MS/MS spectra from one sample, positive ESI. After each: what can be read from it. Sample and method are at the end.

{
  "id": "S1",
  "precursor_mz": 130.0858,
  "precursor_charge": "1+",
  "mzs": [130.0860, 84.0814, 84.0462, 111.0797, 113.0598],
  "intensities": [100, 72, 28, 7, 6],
  "assignment": ["C6H12NO2+ (precursor)", "C5H10N+", "", "", "C6H9O2+"]
}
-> Ion formula C6H12NO2+; adduct and structure open. Class: Carboxylic acids and derivatives. Observed at 0.4 min.

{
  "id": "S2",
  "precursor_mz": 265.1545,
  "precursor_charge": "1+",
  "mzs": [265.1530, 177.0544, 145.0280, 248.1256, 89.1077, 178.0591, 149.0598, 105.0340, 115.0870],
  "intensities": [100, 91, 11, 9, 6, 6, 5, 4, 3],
  "assignment": ["C14H21N2O3+ (precursor)", "C10H9O3+", "C9H5O2+", "C14H18NO3+", "C4H13N2+", "", "C9H9O2+", "C7H5O+", "C5H11N2O+"]
}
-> C14H20N2O3, [M+H]+: Feruloylputrescine or an isomer (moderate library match). COc1cc(C=CC(=O)NCCCCN)ccc1O. (Cinnamic acids and derivatives). Observed at 1.3 min.

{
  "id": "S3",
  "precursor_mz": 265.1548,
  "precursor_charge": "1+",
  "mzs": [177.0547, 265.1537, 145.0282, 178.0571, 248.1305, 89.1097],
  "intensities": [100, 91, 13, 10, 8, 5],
  "assignment": ["C10H9O3+ feruloyl acylium", "C14H21N2O3+ (precursor)", "C9H5O2+", "", "", ""]
}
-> Feruloylputrescine, COc1cc(C=CC(=O)NCCCCN)ccc1O; C14H20N2O3, [M+H]+. No standard was run. Class: Cinnamic acids and derivatives. Observed at 1.3 min.
Possible structures for C14H20N2O3 [M+H]+ (probability): 0.99 Feruloylputrescine, COc1cc(C=CC(=O)NCCCCN)ccc1O | 0.01 none of these

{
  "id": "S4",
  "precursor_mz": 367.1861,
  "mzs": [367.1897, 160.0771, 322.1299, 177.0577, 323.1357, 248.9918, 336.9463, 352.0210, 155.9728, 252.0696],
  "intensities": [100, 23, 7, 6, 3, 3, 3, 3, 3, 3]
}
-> No annotation. Observed at 0.6 min.

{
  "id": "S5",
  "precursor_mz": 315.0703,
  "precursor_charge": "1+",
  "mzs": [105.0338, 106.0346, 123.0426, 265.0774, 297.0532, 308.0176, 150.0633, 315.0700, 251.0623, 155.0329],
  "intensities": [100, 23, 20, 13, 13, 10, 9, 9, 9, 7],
  "assignment": ["C7H5O+", "", "C7H7O2+", "", "", "", "", "C13H15O9+ (precursor)", "", "C7H7O4+"]
}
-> Ion formula C13H15O9+; adduct and structure open. This ion alone may not settle the call. Observed at 1.1 min.

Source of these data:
Sample origin: Citrus sinensis
MS platform: maXis 4G
Sample metadata: material: leaf; extract: ethanol (100%)
Data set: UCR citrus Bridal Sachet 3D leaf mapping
